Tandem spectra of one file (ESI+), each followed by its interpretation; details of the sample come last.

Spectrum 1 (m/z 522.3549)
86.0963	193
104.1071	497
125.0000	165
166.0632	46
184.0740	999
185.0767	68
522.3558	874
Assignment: Lipid: LPC 18:1 (C26H52NO7P, [M+H]+). It comes off at 780 s.
Peaks:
  m/z 522.3558 precursor
  m/z 184.0740 C5H15NO4P+
  m/z 166.0632 C5H13NO3P+
  m/z 125.0000 C2H6O4P+
  m/z 104.1071 C5H14NO+
  m/z 86.0963 C5H12N+

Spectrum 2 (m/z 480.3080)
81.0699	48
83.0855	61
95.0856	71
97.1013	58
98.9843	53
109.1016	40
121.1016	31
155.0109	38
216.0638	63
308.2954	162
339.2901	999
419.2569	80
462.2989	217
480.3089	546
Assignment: LPE 18:1, C23H46NO7P, [M+H]+; lysophosphatidylethanolamine by its class-specific fragments. It comes off at 781 s.
Peaks:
  m/z 480.3089 precursor
  m/z 462.2989 C23H45NO6P+
  m/z 419.2569 C21H40O6P+
  m/z 339.2901 C21H39O3+
  m/z 308.2954 C20H38NO+
  m/z 216.0638 C5H15NO6P+
  m/z 109.1016 C8H13+
  m/z 98.9843 H4O4P+
  m/z 97.1013 C7H13+
  m/z 95.0856 C7H11+
  m/z 83.0855 C6H11+
  m/z 81.0699 C6H9+

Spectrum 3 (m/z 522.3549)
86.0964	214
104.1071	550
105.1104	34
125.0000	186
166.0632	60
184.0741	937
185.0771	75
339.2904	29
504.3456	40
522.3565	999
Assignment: Level 3: LPC 18:1 | C26H52NO7P | [M+H]+. The chain is known only by its carbons and double bonds. It comes off at 782 s.
Peaks:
  m/z 522.3565 precursor
  m/z 504.3456 C26H51NO6P+
  m/z 184.0741 C5H15NO4P+
  m/z 166.0632 C5H13NO3P+
  m/z 125.0000 C2H6O4P+
  m/z 104.1071 C5H14NO+
  m/z 86.0964 C5H12N+

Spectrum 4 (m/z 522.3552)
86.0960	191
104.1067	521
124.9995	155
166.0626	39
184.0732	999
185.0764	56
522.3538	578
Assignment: lysophosphatidylcholine; LPC 18:1; C26H52NO7P; [M+H]+. Double-bond position and branching are not determined. It comes off at 796 s.
Peaks:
  m/z 522.3538 precursor
  m/z 184.0732 C5H15NO4P+
  m/z 124.9995 C2H6O4P+
  m/z 104.1067 C5H14NO+
  m/z 86.0960 C5H12N+

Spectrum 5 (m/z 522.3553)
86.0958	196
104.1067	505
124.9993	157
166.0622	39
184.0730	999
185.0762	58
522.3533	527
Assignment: Lipid: LPC 18:1 (C26H52NO7P, [M+H]+). It comes off at 797 s.
Peaks:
  m/z 522.3533 precursor
  m/z 184.0730 C5H15NO4P+
  m/z 124.9993 C2H6O4P+
  m/z 104.1067 C5H14NO+
  m/z 86.0958 C5H12N+

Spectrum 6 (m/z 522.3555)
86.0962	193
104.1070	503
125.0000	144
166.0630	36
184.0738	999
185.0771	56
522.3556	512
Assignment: lysophosphatidylcholine; LPC 18:1; C26H52NO7P; [M+H]+. It comes off at 798 s.
Peaks:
  m/z 522.3556 precursor
  m/z 184.0738 C5H15NO4P+
  m/z 125.0000 C2H6O4P+
  m/z 104.1070 C5H14NO+
  m/z 86.0962 C5H12N+

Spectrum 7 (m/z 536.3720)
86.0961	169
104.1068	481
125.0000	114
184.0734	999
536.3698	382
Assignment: Fragments are those of a lysophosphatidylcholine. Mass fits LPC 19:1, C27H54NO7P, as [M+H]+. It comes off at 820 s.
Peaks:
  m/z 536.3698 precursor
  m/z 184.0734 C5H15NO4P+
  m/z 125.0000 C2H6O4P+
  m/z 104.1068 C5H14NO+
  m/z 86.0961 C5H12N+

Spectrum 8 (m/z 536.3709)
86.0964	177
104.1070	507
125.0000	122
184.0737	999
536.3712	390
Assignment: [M+H]+ of LPC 19:1, C27H54NO7P (rule-based lipid annotation). It comes off at 823 s.
Peaks:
  m/z 536.3712 precursor
  m/z 184.0737 C5H15NO4P+
  m/z 125.0000 C2H6O4P+
  m/z 104.1070 C5H14NO+
  m/z 86.0964 C5H12N+

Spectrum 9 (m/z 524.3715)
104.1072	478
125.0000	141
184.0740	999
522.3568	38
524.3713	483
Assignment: Ion formula C26H55NO7P+; adduct and structure open. Estimated probability 1.00. It comes off at 843 s.
Peaks:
  m/z 524.3713 precursor
  m/z 184.0740 C5H15NO4P+
  m/z 125.0000 C2H6O4P+
  m/z 104.1072 C5H14NO+

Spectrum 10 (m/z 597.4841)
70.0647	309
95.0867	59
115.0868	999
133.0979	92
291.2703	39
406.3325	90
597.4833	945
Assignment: Tentative composition C34H65N2O6+. Class: Carboxylic acids and derivatives. Estimated probability 0.70. It comes off at 878 s.
Peaks:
  m/z 597.4833 precursor
  m/z 406.3325 C25H44NO3+
  m/z 133.0979 C5H13N2O2+
  m/z 115.0868 C5H11N2O+
  m/z 70.0647 C4H8N+

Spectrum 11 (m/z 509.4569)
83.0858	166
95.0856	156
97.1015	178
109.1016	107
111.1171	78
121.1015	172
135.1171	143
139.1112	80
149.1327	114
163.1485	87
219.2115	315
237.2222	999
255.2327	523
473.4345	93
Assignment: Ion formula C32H61O4+; adduct and structure open. Estimated probability 0.99. It comes off at 936 s.
Peaks:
  m/z 473.4345 C32H57O2+
  m/z 255.2327 C16H31O2+
  m/z 237.2222 C16H29O+
  m/z 219.2115 C16H27+
  m/z 163.1485 C12H19+
  m/z 149.1327 C11H17+
  m/z 139.1112 C9H15O+
  m/z 135.1171 C10H15+
  m/z 121.1015 C9H13+
  m/z 111.1171 C8H15+
  m/z 109.1016 C8H13+
  m/z 97.1015 C7H13+
  m/z 95.0856 C7H11+
  m/z 83.0858 C6H11+

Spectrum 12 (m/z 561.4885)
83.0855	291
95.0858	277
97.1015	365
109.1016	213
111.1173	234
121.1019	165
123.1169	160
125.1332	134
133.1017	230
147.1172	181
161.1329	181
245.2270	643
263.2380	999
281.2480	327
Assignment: Ion formula C36H65O4+; adduct and structure open. Estimated probability 1.00. It comes off at 973 s.
Peaks:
  m/z 281.2480 C18H33O2+
  m/z 263.2380 C18H31O+
  m/z 245.2270 C18H29+
  m/z 161.1329 C12H17+
  m/z 147.1172 C11H15+
  m/z 133.1017 C10H13+
  m/z 125.1332 C9H17+
  m/z 123.1169 C9H15+
  m/z 121.1019 C9H13+
  m/z 111.1173 C8H15+
  m/z 109.1016 C8H13+
  m/z 97.1015 C7H13+
  m/z 95.0858 C7H11+
  m/z 83.0855 C6H11+

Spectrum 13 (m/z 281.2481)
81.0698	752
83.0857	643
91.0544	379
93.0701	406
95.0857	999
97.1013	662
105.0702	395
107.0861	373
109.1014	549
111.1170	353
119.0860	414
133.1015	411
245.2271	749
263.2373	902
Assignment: Ion formula C18H33O2+; adduct and structure open. Class: Fatty Acyls. Estimated probability 1.00. It comes off at 974 s.
Peaks:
  m/z 263.2373 C18H31O+
  m/z 245.2271 C18H29+
  m/z 133.1015 C10H13+
  m/z 119.0860 C9H11+
  m/z 111.1170 C8H15+
  m/z 109.1014 C8H13+
  m/z 107.0861 C8H11+
  m/z 105.0702 C8H9+
  m/z 97.1013 C7H13+
  m/z 95.0857 C7H11+
  m/z 93.0701 C7H9+
  m/z 91.0544 C7H7+
  m/z 83.0857 C6H11+
  m/z 81.0698 C6H9+

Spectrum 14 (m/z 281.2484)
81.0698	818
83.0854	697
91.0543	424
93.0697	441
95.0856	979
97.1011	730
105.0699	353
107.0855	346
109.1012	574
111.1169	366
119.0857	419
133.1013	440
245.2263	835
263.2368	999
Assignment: Ion formula C18H33O2+; adduct and structure open. Estimated probability 1.00. It comes off at 975 s.
Peaks:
  m/z 263.2368 C18H31O+
  m/z 245.2263 C18H29+
  m/z 133.1013 C10H13+
  m/z 119.0857 C9H11+
  m/z 111.1169 C8H15+
  m/z 109.1012 C8H13+
  m/z 107.0855 C8H11+
  m/z 105.0699 C8H9+
  m/z 97.1011 C7H13+
  m/z 95.0856 C7H11+
  m/z 93.0697 C7H9+
  m/z 91.0543 C7H7+
  m/z 83.0854 C6H11+
  m/z 81.0698 C6H9+

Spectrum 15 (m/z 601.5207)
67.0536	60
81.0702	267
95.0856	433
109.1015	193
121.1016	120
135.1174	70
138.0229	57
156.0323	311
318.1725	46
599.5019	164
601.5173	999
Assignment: Tentative composition C39H69O4+. It comes off at 1012 s.
Peaks:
  m/z 601.5173 precursor
  m/z 135.1174 C10H15+
  m/z 121.1016 C9H13+
  m/z 109.1015 C8H13+
  m/z 95.0856 C7H11+
  m/z 81.0702 C6H9+
  m/z 67.0536 C5H7+

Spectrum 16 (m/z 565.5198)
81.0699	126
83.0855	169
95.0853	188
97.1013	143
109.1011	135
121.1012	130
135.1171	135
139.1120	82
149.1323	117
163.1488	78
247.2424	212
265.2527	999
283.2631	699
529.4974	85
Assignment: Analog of DG 36:2; mass difference -56.0262, -C3H4O. So [M+H]+ of C36H68O4. Treat the relationship as a lead only. It comes off at 1022 s.
Peaks:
  m/z 529.4974 C36H65O2+
  m/z 283.2631 C18H35O2+
  m/z 265.2527 C18H33O+
  m/z 247.2424 C18H31+
  m/z 163.1488 C12H19+
  m/z 149.1323 C11H17+
  m/z 139.1120 C9H15O+
  m/z 135.1171 C10H15+
  m/z 121.1012 C9H13+
  m/z 109.1011 C8H13+
  m/z 97.1013 C7H13+
  m/z 95.0853 C7H11+
  m/z 83.0855 C6H11+
  m/z 81.0699 C6H9+

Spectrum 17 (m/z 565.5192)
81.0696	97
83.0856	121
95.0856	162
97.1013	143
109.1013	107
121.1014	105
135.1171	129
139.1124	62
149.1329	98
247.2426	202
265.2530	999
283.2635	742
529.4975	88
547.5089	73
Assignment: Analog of DG 36:2; mass difference -56.0262, -C3H4O. Formula C36H68O4, [M+H]+. The formula is firmer than the structure. It comes off at 1024 s.
Peaks:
  m/z 547.5089 C36H67O3+
  m/z 529.4975 C36H65O2+
  m/z 283.2635 C18H35O2+
  m/z 265.2530 C18H33O+
  m/z 247.2426 C18H31+
  m/z 149.1329 C11H17+
  m/z 139.1124 C9H15O+
  m/z 135.1171 C10H15+
  m/z 121.1014 C9H13+
  m/z 109.1013 C8H13+
  m/z 97.1013 C7H13+
  m/z 95.0856 C7H11+
  m/z 83.0856 C6H11+
  m/z 81.0696 C6H9+

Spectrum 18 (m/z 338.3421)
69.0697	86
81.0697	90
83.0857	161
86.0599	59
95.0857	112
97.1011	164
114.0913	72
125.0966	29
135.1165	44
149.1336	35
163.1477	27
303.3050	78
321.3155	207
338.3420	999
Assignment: [M+H]+ of C22H43NO. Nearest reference: FA 22:1 amide; the fit is partial. Belongs to fatty acid amide. It comes off at 1130 s.
Peaks:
  m/z 338.3420 precursor
  m/z 321.3155 C22H41O+
  m/z 303.3050 C22H39+
  m/z 135.1165 C10H15+
  m/z 114.0913 C6H12NO+
  m/z 97.1011 C7H13+
  m/z 95.0857 C7H11+
  m/z 83.0857 C6H11+
  m/z 81.0697 C6H9+
  m/z 69.0697 C5H9+

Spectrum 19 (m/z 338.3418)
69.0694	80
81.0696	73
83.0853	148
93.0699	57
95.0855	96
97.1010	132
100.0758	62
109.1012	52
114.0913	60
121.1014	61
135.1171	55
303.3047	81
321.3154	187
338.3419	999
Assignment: Level 3: C22H43NO | [M+H]+ | FA 22:1 amide or isomer. It comes off at 1131 s.
Peaks:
  m/z 338.3419 precursor
  m/z 321.3154 C22H41O+
  m/z 303.3047 C22H39+
  m/z 135.1171 C10H15+
  m/z 121.1014 C9H13+
  m/z 114.0913 C6H12NO+
  m/z 109.1012 C8H13+
  m/z 100.0758 C5H10NO+
  m/z 97.1010 C7H13+
  m/z 95.0855 C7H11+
  m/z 93.0699 C7H9+
  m/z 83.0853 C6H11+
  m/z 81.0696 C6H9+
  m/z 69.0694 C5H9+

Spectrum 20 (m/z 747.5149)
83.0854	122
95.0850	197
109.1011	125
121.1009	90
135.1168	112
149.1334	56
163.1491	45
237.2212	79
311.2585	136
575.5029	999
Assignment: Tentative composition C40H76O10P+. It comes off at 1138 s.
Peaks:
  m/z 575.5029 C37H67O4+
  m/z 311.2585 C19H35O3+
  m/z 237.2212 C16H29O+
  m/z 163.1491 C12H19+
  m/z 149.1334 C11H17+
  m/z 135.1168 C10H15+
  m/z 121.1009 C9H13+
  m/z 109.1011 C8H13+
  m/z 95.0850 C7H11+
  m/z 83.0854 C6H11+

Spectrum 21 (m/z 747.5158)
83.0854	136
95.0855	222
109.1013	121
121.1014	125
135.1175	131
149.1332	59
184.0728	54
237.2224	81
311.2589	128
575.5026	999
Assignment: Tentative composition C40H76O10P+. It comes off at 1141 s.
Peaks:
  m/z 575.5026 C37H67O4+
  m/z 311.2589 C19H35O3+
  m/z 237.2224 C16H29O+
  m/z 149.1332 C11H17+
  m/z 135.1175 C10H15+
  m/z 121.1014 C9H13+
  m/z 109.1013 C8H13+
  m/z 95.0855 C7H11+
  m/z 83.0854 C6H11+

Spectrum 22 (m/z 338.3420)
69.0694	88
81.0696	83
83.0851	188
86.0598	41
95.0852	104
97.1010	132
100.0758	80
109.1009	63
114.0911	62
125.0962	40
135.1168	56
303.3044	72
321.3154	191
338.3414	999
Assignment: Level 3: C22H43NO | [M+H]+ | FA 22:1 amide or isomer. (fatty acid amide). It comes off at 1144 s.
Peaks:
  m/z 338.3414 precursor
  m/z 321.3154 C22H41O+
  m/z 303.3044 C22H39+
  m/z 135.1168 C10H15+
  m/z 125.0962 C8H13O+
  m/z 114.0911 C6H12NO+
  m/z 109.1009 C8H13+
  m/z 100.0758 C5H10NO+
  m/z 97.1010 C7H13+
  m/z 95.0852 C7H11+
  m/z 86.0598 C4H8NO+
  m/z 83.0851 C6H11+
  m/z 81.0696 C6H9+
  m/z 69.0694 C5H9+

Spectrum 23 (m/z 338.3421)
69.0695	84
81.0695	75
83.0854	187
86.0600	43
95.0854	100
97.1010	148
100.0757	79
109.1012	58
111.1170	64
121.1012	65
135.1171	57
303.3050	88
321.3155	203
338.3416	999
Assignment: C22H43NO, [M+H]+: FA 22:1 amide or an isomer (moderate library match). It comes off at 1145 s.
Peaks:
  m/z 338.3416 precursor
  m/z 321.3155 C22H41O+
  m/z 303.3050 C22H39+
  m/z 135.1171 C10H15+
  m/z 121.1012 C9H13+
  m/z 111.1170 C8H15+
  m/z 109.1012 C8H13+
  m/z 100.0757 C5H10NO+
  m/z 97.1010 C7H13+
  m/z 95.0854 C7H11+
  m/z 86.0600 C4H8NO+
  m/z 83.0854 C6H11+
  m/z 81.0695 C6H9+
  m/z 69.0695 C5H9+

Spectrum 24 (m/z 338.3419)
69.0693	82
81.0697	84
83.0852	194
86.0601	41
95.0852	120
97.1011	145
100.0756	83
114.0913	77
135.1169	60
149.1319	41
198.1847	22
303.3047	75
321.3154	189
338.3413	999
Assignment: C22H43NO, [M+H]+: FA 22:1 amide or an isomer (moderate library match). Class: fatty acid amide. It comes off at 1146 s.
Peaks:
  m/z 338.3413 precursor
  m/z 321.3154 C22H41O+
  m/z 303.3047 C22H39+
  m/z 149.1319 C11H17+
  m/z 135.1169 C10H15+
  m/z 114.0913 C6H12NO+
  m/z 100.0756 C5H10NO+
  m/z 97.1011 C7H13+
  m/z 95.0852 C7H11+
  m/z 83.0852 C6H11+
  m/z 81.0697 C6H9+
  m/z 69.0693 C5H9+

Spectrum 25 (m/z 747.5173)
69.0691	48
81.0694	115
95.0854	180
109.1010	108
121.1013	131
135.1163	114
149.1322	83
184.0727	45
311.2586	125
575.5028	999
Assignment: Tentative composition C40H76O10P+. It comes off at 1153 s.
Peaks:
  m/z 575.5028 C37H67O4+
  m/z 311.2586 C19H35O3+
  m/z 149.1322 C11H17+
  m/z 135.1163 C10H15+
  m/z 121.1013 C9H13+
  m/z 109.1010 C8H13+
  m/z 95.0854 C7H11+
  m/z 81.0694 C6H9+
  m/z 69.0691 C5H9+

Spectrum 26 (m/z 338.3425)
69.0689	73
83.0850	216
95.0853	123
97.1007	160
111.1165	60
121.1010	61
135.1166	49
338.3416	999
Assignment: Ion formula C22H44NO+; adduct and structure open. Estimated probability 1.00. It comes off at 1160 s.
Peaks:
  m/z 338.3416 precursor
  m/z 135.1166 C10H15+
  m/z 121.1010 C9H13+
  m/z 111.1165 C8H15+
  m/z 97.1007 C7H13+
  m/z 95.0853 C7H11+
  m/z 83.0850 C6H11+

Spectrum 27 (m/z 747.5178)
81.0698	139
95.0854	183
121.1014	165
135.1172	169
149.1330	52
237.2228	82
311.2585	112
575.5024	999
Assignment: Tentative composition C40H76O10P+. It comes off at 1167 s.
Peaks:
  m/z 575.5024 C37H67O4+
  m/z 311.2585 C19H35O3+
  m/z 149.1330 C11H17+
  m/z 135.1172 C10H15+
  m/z 121.1014 C9H13+
  m/z 95.0854 C7H11+
  m/z 81.0698 C6H9+

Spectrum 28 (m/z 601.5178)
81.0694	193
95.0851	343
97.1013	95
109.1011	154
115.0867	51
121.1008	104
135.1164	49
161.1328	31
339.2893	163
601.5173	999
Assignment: Tentative composition C39H69O4+. It comes off at 1191 s.
Peaks:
  m/z 601.5173 precursor
  m/z 339.2893 C21H39O3+
  m/z 161.1328 C12H17+
  m/z 135.1164 C10H15+
  m/z 121.1008 C9H13+
  m/z 109.1011 C8H13+
  m/z 97.1013 C7H13+
  m/z 95.0851 C7H11+
  m/z 81.0694 C6H9+

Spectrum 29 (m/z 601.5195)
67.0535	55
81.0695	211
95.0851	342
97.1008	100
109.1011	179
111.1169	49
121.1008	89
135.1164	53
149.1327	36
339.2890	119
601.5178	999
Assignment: Ion formula C39H69O4+; adduct and structure open. Class: Glycerolipids. Estimated probability 0.97. It comes off at 1193 s.
Peaks:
  m/z 601.5178 precursor
  m/z 339.2890 C21H39O3+
  m/z 149.1327 C11H17+
  m/z 135.1164 C10H15+
  m/z 121.1008 C9H13+
  m/z 111.1169 C8H15+
  m/z 109.1011 C8H13+
  m/z 97.1008 C7H13+
  m/z 95.0851 C7H11+
  m/z 81.0695 C6H9+
  m/z 67.0535 C5H7+

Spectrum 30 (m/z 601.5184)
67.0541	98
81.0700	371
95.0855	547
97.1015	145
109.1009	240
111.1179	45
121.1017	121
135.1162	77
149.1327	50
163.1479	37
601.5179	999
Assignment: Tentative composition C39H69O4+. It comes off at 1204 s.
Peaks:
  m/z 601.5179 precursor
  m/z 163.1479 C12H19+
  m/z 149.1327 C11H17+
  m/z 135.1162 C10H15+
  m/z 121.1017 C9H13+
  m/z 109.1009 C8H13+
  m/z 97.1015 C7H13+
  m/z 95.0855 C7H11+
  m/z 81.0700 C6H9+
  m/z 67.0541 C5H7+

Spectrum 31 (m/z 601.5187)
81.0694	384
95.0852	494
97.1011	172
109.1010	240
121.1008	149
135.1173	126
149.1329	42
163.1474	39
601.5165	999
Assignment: Ion formula C39H69O4+; adduct and structure open. Class: Glycerolipids. Estimated probability 0.97. It comes off at 1205 s.
Peaks:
  m/z 601.5165 precursor
  m/z 163.1474 C12H19+
  m/z 149.1329 C11H17+
  m/z 135.1173 C10H15+
  m/z 121.1008 C9H13+
  m/z 109.1010 C8H13+
  m/z 97.1011 C7H13+
  m/z 95.0852 C7H11+
  m/z 81.0694 C6H9+

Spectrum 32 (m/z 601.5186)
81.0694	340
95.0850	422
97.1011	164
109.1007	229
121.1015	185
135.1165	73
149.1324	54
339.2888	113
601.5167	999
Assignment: Ion formula C39H69O4+; adduct and structure open. Class: Glycerolipids. Estimated probability 0.97. It comes off at 1206 s.
Peaks:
  m/z 601.5167 precursor
  m/z 339.2888 C21H39O3+
  m/z 149.1324 C11H17+
  m/z 135.1165 C10H15+
  m/z 121.1015 C9H13+
  m/z 109.1007 C8H13+
  m/z 97.1011 C7H13+
  m/z 95.0850 C7H11+
  m/z 81.0694 C6H9+

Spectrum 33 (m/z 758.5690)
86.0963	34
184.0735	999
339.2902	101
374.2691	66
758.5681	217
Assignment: [M+H]+ of PC 34:2, C42H80NO8P. Estimated probability 0.91. It comes off at 1217 s.
Peaks:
  m/z 758.5681 precursor
  m/z 374.2691 C23H36NO3+
  m/z 339.2902 C21H39O3+
  m/z 184.0735 C5H15NO4P+

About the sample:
Sample origin: Thalassobius
MS platform: impact II
This injection: extract: Lyophilized; medium: agar; strain: Cn-5-15
Project: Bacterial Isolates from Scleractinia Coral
